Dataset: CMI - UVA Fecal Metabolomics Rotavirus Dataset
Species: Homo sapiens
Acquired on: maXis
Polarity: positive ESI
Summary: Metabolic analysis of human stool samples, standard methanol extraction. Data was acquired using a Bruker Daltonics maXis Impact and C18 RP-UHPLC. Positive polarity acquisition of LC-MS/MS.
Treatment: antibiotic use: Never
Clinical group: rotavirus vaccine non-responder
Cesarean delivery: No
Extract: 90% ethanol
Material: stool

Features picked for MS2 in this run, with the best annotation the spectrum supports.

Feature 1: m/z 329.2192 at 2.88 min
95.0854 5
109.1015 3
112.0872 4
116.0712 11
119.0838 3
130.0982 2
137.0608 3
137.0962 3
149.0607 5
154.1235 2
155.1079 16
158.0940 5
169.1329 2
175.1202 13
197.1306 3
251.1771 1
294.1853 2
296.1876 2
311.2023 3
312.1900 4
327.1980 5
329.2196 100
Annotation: Ion C15H29N4O4+, likely [M+H]+ of C15H28N4O4; structure open. Likely class: Carboxylic acids and derivatives.
Annotated peaks: m/z 95.0854 C7H11+; m/z 109.1015 C8H13+; m/z 112.0872 C5H10N3+; m/z 116.0712 C5H10NO2+; m/z 130.0982 C5H12N3O+; m/z 137.0608 C8H9O2+; m/z 137.0962 C9H13O+; m/z 149.0607 C9H9O2+; m/z 154.1235 C9H16NO+; m/z 155.1079 C9H15O2+; m/z 158.0940 C6H12N3O2+; m/z 175.1202 C6H15N4O2+; m/z 251.1771 C14H23N2O2+ (CH6N2O2 lost); m/z 329.2196 C15H29N4O4+ (precursor)

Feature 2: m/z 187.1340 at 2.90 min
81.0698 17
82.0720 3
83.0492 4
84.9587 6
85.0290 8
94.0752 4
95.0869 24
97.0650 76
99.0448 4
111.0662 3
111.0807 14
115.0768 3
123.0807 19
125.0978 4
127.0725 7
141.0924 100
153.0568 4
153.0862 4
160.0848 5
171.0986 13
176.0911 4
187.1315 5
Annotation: Ion C10H19O3+, likely [M+H]+ of C10H18O3; structure open.
Structure candidates for C10H18O3 [M+H]+, most likely first: ethyl 3-(oxan-3-yl)propanoate, CCOC(=O)CCC1CCCOC1: 0.09; ethyl 2-(2-methyloxan-4-yl)acetate, CCOC(=O)CC1CCOC(C)C1: 0.04; not listed: 0.87
Annotated peaks: m/z 81.0698 C6H9+; m/z 83.0492 C5H7O+; m/z 85.0290 C4H5O2+; m/z 95.0869 C7H11+ (C3H8O3 lost); m/z 97.0650 C6H9O+ (C4H10O2 lost); m/z 111.0807 C7H11O+ (C3H8O2 lost); m/z 123.0807 C8H11O+ (C2H8O2 lost); m/z 141.0924 C8H13O2+ (C2H6O lost); m/z 187.1315 C10H19O3+ (precursor)

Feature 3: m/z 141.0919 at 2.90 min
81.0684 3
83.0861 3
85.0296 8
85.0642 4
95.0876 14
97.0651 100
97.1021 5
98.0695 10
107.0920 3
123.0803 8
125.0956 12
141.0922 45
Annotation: Ion formula C8H13O2+; adduct and structure open. Possibly formed in the source.
Annotated peaks: m/z 85.0296 C4H5O2+ (C4H8 lost); m/z 85.0642 C5H9O+ (C3H4O lost); m/z 97.0651 C6H9O+ (C2H4O lost); m/z 97.1021 C7H13+ (CO2 lost); m/z 123.0803 C8H11O+ (H2O lost); m/z 141.0922 C8H13O2+ (precursor)

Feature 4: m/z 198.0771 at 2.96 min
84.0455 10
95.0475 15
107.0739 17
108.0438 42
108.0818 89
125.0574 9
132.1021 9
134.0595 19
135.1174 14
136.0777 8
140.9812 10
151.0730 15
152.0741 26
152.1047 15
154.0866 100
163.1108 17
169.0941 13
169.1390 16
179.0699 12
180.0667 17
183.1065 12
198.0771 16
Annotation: Ion formula C9H12NO4+; adduct and structure open.
Annotated peaks: m/z 84.0455 C4H6NO+; m/z 107.0739 C7H9N+•; m/z 108.0818 C7H10N+ (C2H2O4 lost); m/z 154.0866 C8H12NO2+ (CO2 lost); m/z 180.0667 C9H10NO3+ (H2O lost); m/z 198.0771 C9H12NO4+ (precursor)

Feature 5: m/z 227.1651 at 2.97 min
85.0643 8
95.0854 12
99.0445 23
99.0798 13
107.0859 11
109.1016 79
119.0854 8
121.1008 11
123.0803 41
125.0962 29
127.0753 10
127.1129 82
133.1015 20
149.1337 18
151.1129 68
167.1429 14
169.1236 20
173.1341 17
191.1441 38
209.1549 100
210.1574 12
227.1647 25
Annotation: Ion C13H23O3+, likely [M+H]+ of C13H22O3; structure open.
Structure candidates for C13H22O3 [M+H]+, most likely first: 6,6-dimethyl-2,5,10-undecanetrione, CC(=O)CCCC(C)(C)C(=O)CCC(C)=O: 0.19; not listed: 0.81
Annotated peaks: m/z 85.0643 C5H9O+; m/z 95.0854 C7H11+; m/z 99.0445 C5H7O2+; m/z 107.0859 C8H11+; m/z 109.1016 C8H13+; m/z 119.0854 C9H11+; m/z 121.1008 C9H13+; m/z 123.0803 C8H11O+; m/z 125.0962 C8H13O+; m/z 127.0753 C7H11O2+; m/z 127.1129 C8H15O+; m/z 133.1015 C10H13+ (C3H10O3 lost); m/z 149.1337 C11H17+ (C2H6O3 lost); m/z 151.1129 C10H15O+ (C3H8O2 lost); m/z 167.1429 C11H19O+ (C2H4O2 lost); m/z 169.1236 C10H17O2+ (C3H6O lost); m/z 173.1341 C13H17+ (3 H2O lost); m/z 191.1441 C13H19O+ (2 H2O lost); m/z 209.1549 C13H21O2+ (H2O lost); m/z 227.1647 C13H23O3+ (precursor)
